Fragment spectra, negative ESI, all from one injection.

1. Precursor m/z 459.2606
59.014, 100.00 <C2H3O2->
71.014, 7.70 <C3H3O2->
73.030, 2.50
85.030, 3.20
89.024, 3.30
101.025, 6.00 <C4H5O3->
101.061, 2.40
113.025, 3.30
161.046, 2.90
399.238, 3.60
417.251, 5.50 <C21H37O8->
Result: Ion formula C23H39O9-; adduct and structure open. Collision energy 27.5.

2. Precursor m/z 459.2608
57.035, 4.20 <C3H5O->
59.014, 100.00 <C2H3O2->
71.014, 10.20 <C3H3O2->
72.993, 2.60
73.029, 2.20
85.030, 33.40 <C4H5O2->
89.025, 2.10
101.025, 4.60 <C4H5O3->
113.025, 6.10 <C5H5O3->
119.050, 2.40
121.030, 4.80 <C7H5O2->
129.020, 5.10 <C5H5O4->
147.030, 4.30 <C5H7O5->
161.046, 2.80
163.040, 2.30
191.020, 15.41 <C6H7O7->
191.035, 2.20
251.056, 5.70 <C12H11O6->
313.057, 5.20
399.240, 5.40 <C21H35O7->
417.252, 2.50
Result: Ion formula C23H39O9-; adduct and structure open. Collision energy 27.5.

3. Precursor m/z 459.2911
107.050, 30.49 <C7H7O->
163.113, 100.00 <C11H15O->
164.116, 4.40
283.171, 25.00 <C19H23O2->
284.174, 2.00
295.171, 13.79 <C20H23O2->
459.291, 75.00 <C31H39O3- precursor>
Result: Likely formula C31H40O3 ([M-H]-, ion C31H39O3-). Likely class: Benzene and substituted derivatives. Collision energy 27.5.
Candidates for C31H40O3 [M-H]-, with the chance of each: Cc1cc(Cc2cc(C)cc(C(C)(C)C)c2O)c(O)c(Cc2cc(C)cc(C(C)(C)C)c2O)c1: 0.48 | CCCCc1cc(C)cc(Cc2cc(C)cc(Cc3cc(C)cc(CCCC)c3O)c2O)c1O: 0.05 | other: 0.47

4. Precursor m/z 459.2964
57.035, 5.60 <C3H5O->
59.014, 93.51 <C2H3O2->
81.035, 11.90 <C5H5O->
90.122, 2.10
99.045, 90.28 <C5H7O2->
100.049, 2.50
101.025, 79.59 <C4H5O3->
106.077, 2.00
143.035, 41.31 <C6H7O4->
161.046, 100.00 <C6H9O5->
165.020, 3.40
197.191, 11.20 <C13H25O->
255.234, 4.10 <C16H31O2->
297.244, 32.30 <C18H33O3->
298.247, 3.80
315.255, 22.20 <C18H35O4->
316.258, 3.40
357.265, 22.71 <C20H37O5->
358.269, 3.10
379.284, 3.20
423.276, 2.20
441.286, 53.61 <C24H41O7->
441.347, 3.10
442.290, 7.50
459.298, 53.08 <C24H43O8- precursor>
Result: Likely formula C24H44O8 ([M-H]-, ion C24H43O8-). Collision energy 27.5.

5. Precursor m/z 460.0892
57.035, 13.31 <C3H5O->
59.014, 10.40 <C2H3O2->
61.988, 3.80
71.014, 11.00 <C3H3O2->
72.993, 4.10 <C2HO3->
83.014, 2.60
84.022, 2.80
85.030, 100.00 <C4H5O2->
86.033, 2.60
87.009, 2.00
96.960, 2.50
119.050, 8.50 <C8H7O->
122.025, 23.80 <C6H4NO2->
123.045, 4.00 <C7H7O2->
129.020, 16.10 <C5H5O4->
136.041, 4.10 <C7H6NO2->
141.002, 3.80
145.030, 3.30
147.030, 20.10 <C5H7O5->
163.040, 8.40 <C9H7O3->
167.035, 14.20 <C8H7O4->
173.010, 2.80
173.028, 5.00
191.020, 52.49 <C6H7O7->
252.052, 20.20 <C11H10NO6->
296.041, 2.00
314.052, 13.50 <C12H12NO9->
341.030, 2.40
370.064, 2.00
460.094, 4.20 <C21H18NO11- precursor>
Result: C21H18NO11- fits the precursor and fragments; [M-H]- of C21H19NO11. Structure not assigned. Collision energy 27.5.

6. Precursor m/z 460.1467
59.014, 26.10 <C2H3O2->
61.988, 96.39
71.014, 8.90 <C3H3O2->
73.030, 3.50
83.014, 2.90
85.030, 5.30 <C4H5O2->
89.025, 6.10 <C3H5O3->
101.025, 6.30 <C4H5O3->
113.025, 2.40
149.046, 2.10
149.097, 100.00 <C10H13O->
150.101, 5.90
223.134, 2.00
224.137, 2.60
299.055, 4.20
339.124, 2.50
Result: Level 4: C19H26NO12-. Collision energy 27.5.

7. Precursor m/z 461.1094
59.014, 28.49 <C2H3O2->
71.014, 7.60 <C3H3O2->
85.030, 4.10 <C4H5O2->
89.024, 5.00 <C3H5O3->
101.024, 4.70 <C4H5O3->
113.025, 3.30
139.004, 2.20
165.991, 6.40
178.999, 2.20
255.030, 2.50
258.017, 2.60
259.025, 3.10
271.025, 3.60
283.024, 2.90
287.020, 18.60
288.025, 2.00
301.035, 2.20
302.043, 2.30
315.015, 3.50
316.023, 20.00 <C15H8O8-•>
317.027, 2.00
330.039, 5.50
331.046, 58.89 <C16H11O8->
332.050, 4.60
344.018, 2.30
358.035, 4.80
359.042, 4.90 <C17H11O9->
371.040, 2.20
388.045, 3.90
403.067, 100.00 <C19H15O10->
404.070, 8.60
443.099, 2.00
461.110, 16.00 <C22H21O11- precursor>
Result: Likely formula C22H22O11 ([M-H]-, ion C22H21O11-). Collision energy 27.5.

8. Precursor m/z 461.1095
59.014, 30.30 <C2H3O2->
71.014, 7.40 <C3H3O2->
85.029, 4.20 <C4H5O2->
89.025, 4.00 <C3H5O3->
101.024, 4.10 <C4H5O3->
113.025, 2.80
139.004, 2.00
165.991, 6.40
166.999, 2.50
243.030, 2.10
255.030, 2.90
258.017, 2.80
259.026, 4.30 <C13H7O6->
271.025, 2.30
283.025, 2.50
287.020, 19.30
288.024, 2.20
301.035, 3.50
302.043, 2.80
315.015, 2.60
316.023, 18.90 <C15H8O8-•>
317.027, 2.00
330.039, 6.50
331.046, 63.48 <C16H11O8->
332.049, 5.60
358.034, 6.30
359.041, 6.50 <C17H11O9->
371.040, 2.40
388.044, 3.50
403.067, 100.00 <C19H15O10->
404.071, 10.20
461.109, 18.01 <C22H21O11- precursor>
Result: Likely formula C22H22O11 ([M-H]-, ion C22H21O11-). Collision energy 27.5.

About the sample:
Organism listed for the study: Rhynchosia volubilis
Instrument: Q Exactive
Study: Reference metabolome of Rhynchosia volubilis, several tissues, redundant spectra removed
